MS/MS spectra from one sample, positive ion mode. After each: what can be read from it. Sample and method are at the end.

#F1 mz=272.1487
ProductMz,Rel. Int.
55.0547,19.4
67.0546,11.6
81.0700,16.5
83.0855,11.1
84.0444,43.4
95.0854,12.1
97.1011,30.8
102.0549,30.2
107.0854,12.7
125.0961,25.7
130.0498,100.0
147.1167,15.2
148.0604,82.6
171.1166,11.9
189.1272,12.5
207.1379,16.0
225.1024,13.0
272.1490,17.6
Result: Main product ions: 148.0604 C5H10NO4+, 130.0498 C5H8NO3+, 84.0444 C4H6NO+. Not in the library, but it fragments like Glu-C8:0 (CCCCCCCC(=O)NC(CCC(=O)O)C(=O)O) offset by -2.0157 = -H2. Ion C13H22NO5+, neutral C13H21NO5. The formula is firmer than the structure. RT = 3.5 min

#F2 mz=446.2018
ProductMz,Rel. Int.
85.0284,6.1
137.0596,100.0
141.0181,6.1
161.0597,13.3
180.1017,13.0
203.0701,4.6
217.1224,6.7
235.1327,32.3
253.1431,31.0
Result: Assigned ions: 253.1431 C14H21O4+, 235.1327 C14H19O3+, 161.0597 C10H9O2+, 137.0596 C8H9O2+. Likely formula C20H28O10 ([M+NH4]+, ion C20H32NO10+). RT = 3.5 min

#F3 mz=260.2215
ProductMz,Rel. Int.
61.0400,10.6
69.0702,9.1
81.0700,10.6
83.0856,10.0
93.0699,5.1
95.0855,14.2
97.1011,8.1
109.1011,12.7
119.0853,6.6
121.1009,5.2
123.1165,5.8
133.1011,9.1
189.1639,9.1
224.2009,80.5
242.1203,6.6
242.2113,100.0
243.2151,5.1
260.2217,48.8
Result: Assigned ions: 242.2113 C14H28NO2+, 224.2009 C14H26NO+, 109.1011 C8H13+, 95.0855 C7H11+. Likely formula C14H29NO3 ([M+H]+, ion C14H30NO3+). Class: Fatty Acyls. RT = 3.6 min

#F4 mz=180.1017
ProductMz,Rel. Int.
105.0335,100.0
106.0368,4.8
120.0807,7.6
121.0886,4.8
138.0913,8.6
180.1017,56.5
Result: Fragments: 138.0913 C8H12NO+, 120.0807 C8H10N+, 105.0335 C7H5O+. Ion formula C10H14NO2+; adduct and structure open. RT = 3.6 min

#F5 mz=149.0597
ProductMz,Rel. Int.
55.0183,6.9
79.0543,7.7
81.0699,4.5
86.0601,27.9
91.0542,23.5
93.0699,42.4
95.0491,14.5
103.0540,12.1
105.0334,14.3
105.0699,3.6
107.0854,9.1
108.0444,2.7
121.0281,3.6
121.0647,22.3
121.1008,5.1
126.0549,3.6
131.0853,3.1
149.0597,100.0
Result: Assigned ions: 121.0647 C8H9O+, 95.0491 C6H7O+, 93.0699 C7H9+, 91.0542 C7H7+. Ion formula C9H9O2+; adduct and structure open. RT = 3.5 min

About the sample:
Organism or sample type: Homo sapiens
Instrument: Q Exactive
Preparation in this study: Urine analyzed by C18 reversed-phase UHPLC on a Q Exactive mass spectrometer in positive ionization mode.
Run details: clinical group: healthy; method: C18 RP-UHPLC positive mode, Q Exactive; material: urine
Dataset: SEED Grants - - Urine
